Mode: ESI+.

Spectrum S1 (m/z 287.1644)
81.070,0.157 <C6H9+> | 93.070,0.123 <C7H9+> | 95.086,0.162 <C7H11+> | 105.070,0.106 <C8H9+> | 107.085,0.113 <C8H11+> | 109.065,0.077 <C7H9O+> | 109.101,0.161 <C8H13+> | 119.085,0.096 <C9H11+> | 121.101,0.108 <C9H13+> | 131.085,0.070 <C10H11+> | 133.101,0.156 <C10H13+> | 135.080,0.268 <C9H11O+> | 135.117,0.111 <C10H15+> | 139.039,0.112 <C7H7O3+> | 145.101,0.075 <C11H13+> | 147.117,0.071 <C11H15+> | 157.101,0.074 <C12H13+> | 159.117,0.088 <C12H15+> | 163.112,0.078 <C11H15O+> | 165.055,1.000 <C9H9O3+> | 175.112,0.074 <C12H15O+> | 191.070,0.073 <C11H11O3+ (loss of C7H12)> | 205.086,0.087 <C12H13O3+ (loss of C6H10)> | 209.132,0.070 <C16H17+ (loss of C2H6O3)> | 231.101,0.143 <C14H15O3+ (loss of C4H8)> | 232.109,0.148 <C14H16O3+•> | 269.154,0.069 <C18H21O2+ (loss of H2O)> | 287.164,0.692 <precursor>
-> The ion is C18H23O3+. Estimated probability 0.99. tR 10.0 min.

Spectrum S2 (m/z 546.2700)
159.117,0.133 <C12H15+> | 161.133,0.024 | 187.112,0.310 <C13H15O+> | 189.128,0.022 | 203.107,0.023 | 205.122,0.043 <C13H17O2+> | 213.091,0.028 | 231.102,0.500 <C14H15O3+> | 233.117,0.033 | 437.232,0.063 <C27H33O5+> | 465.227,0.310 <C28H33O6+ (loss of CH7NO3)> | 483.237,0.085 <C28H35O7+ (loss of CH5NO2)> | 493.219,0.041 | 511.231,0.145 <C29H35O8+ (loss of H2O + NH3)> | 529.243,1.000 <C29H37O9+ (loss of NH3)> | 546.270,0.330 <precursor>
-> C29H40NO9+; most likely C29H36O9 as [M+NH4]+. No structure assigned. Estimated probability 0.82. tR 9.9 min.

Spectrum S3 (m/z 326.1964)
81.070,0.061 <C6H9+> | 85.065,0.079 <C5H9O+> | 93.070,0.091 <C7H9+> | 95.086,0.099 <C7H11+> | 105.070,0.090 <C8H9+> | 107.086,0.073 <C8H11+> | 109.101,0.096 <C8H13+> | 111.081,0.107 <C7H11O+> | 119.086,0.129 <C9H11+> | 121.101,0.056 <C9H13+> | 125.096,0.061 <C8H13O+> | 127.075,0.059 <C7H11O2+> | 133.101,0.072 <C10H13+> | 135.080,0.059 <C9H11O+> | 151.039,0.058 <C8H7O3+> | 161.133,0.056 <C12H17+> | 165.091,1.000 <C10H13O2+> | 167.034,0.058 <C8H7O4+> | 177.055,0.066 <C10H9O3+> | 179.107,0.274 <C11H15O2+> | 195.138,0.053 <C12H19O2+> | 196.141,0.070 | 207.102,0.476 <C12H15O3+> | 225.112,0.107 <C12H17O4+> | 265.179,0.062 <C16H25O3+ (loss of CH3NO2)> | 273.221,0.086 | 291.195,0.080 | 326.195,0.264 <precursor>
-> The ion is C17H28NO5+. Estimated probability 0.92. tR 9.9 min.

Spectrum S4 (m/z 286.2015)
81.070,0.166 <C6H9+> | 85.065,0.123 <C5H9O+> | 93.070,0.095 <C7H9+> | 95.086,0.271 <C7H11+> | 107.085,0.154 <C8H11+> | 109.101,0.262 <C8H13+> | 113.059,0.121 <C6H9O2+> | 119.085,0.125 <C9H11+> | 121.101,0.193 <C9H13+> | 123.117,0.172 <C9H15+> | 133.101,0.111 <C10H13+> | 135.080,0.107 <C9H11O+> | 135.116,0.152 <C10H15+> | 139.075,0.103 <C8H11O2+> | 149.132,0.135 <C11H17+> | 165.128,0.155 <C11H17O+> | 175.147,0.104 <C13H19+> | 191.142,0.104 <C13H19O+ (loss of C2H9NO3)> | 193.158,0.134 <C13H21O+ (loss of C2H7NO3)> | 195.138,1.000 <C12H19O2+ (loss of C3H9NO2)> | 226.253,0.285 | 233.190,0.217 | 240.268,0.101 | 251.200,0.961 | 254.112,0.126 | 268.214,0.104 | 269.174,0.807 <C15H25O4+ (loss of NH3)> | 269.210,0.286
-> C15H28NO4+; most likely C15H24O4 as [M+NH4]+. No structure assigned. Estimated probability 0.92. tR 9.9 min.

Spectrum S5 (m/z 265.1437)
79.054,0.088 <C6H7+> | 93.070,0.019 | 97.065,0.023 | 107.049,0.611 <C7H7O+> | 107.085,0.023 | 119.086,0.020 | 121.101,0.023 | 135.117,0.027 | 145.101,0.049 <C11H13+> | 149.060,0.061 <C9H9O2+> | 149.096,0.021 | 151.076,0.019 | 159.044,0.116 | 159.080,0.027 | 159.117,0.083 <C12H15+> | 163.112,0.030 | 172.088,0.020 | 173.096,0.047 <C12H13O+ (loss of C3H8O3)> | 177.055,0.783 <C10H9O3+ (loss of C5H12O)> | 177.127,0.047 <C12H17O+ (loss of C3H4O3)> | 187.112,0.158 <C13H15O+ (loss of C2H6O3)> | 191.107,0.027 | 205.122,0.397 <C13H17O2+ (loss of C2H4O2)> | 215.107,0.131 <C14H15O2+ (loss of CH6O2)> | 233.117,0.374 <C14H17O3+ (loss of CH4O)> | 235.133,0.049 <C14H19O3+ (loss of CH2O)> | 237.148,0.023 | 265.144,1.000 <precursor>
-> The ion is C15H21O4+. Estimated probability 1.00. tR 9.8 min.

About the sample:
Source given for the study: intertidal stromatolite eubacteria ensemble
MS platform: Q Exactive
Material: pool water (dissolved organic matter)
Site: S4
Extract: methanol (100%)
Setting: stromatolite barrage pool
Method: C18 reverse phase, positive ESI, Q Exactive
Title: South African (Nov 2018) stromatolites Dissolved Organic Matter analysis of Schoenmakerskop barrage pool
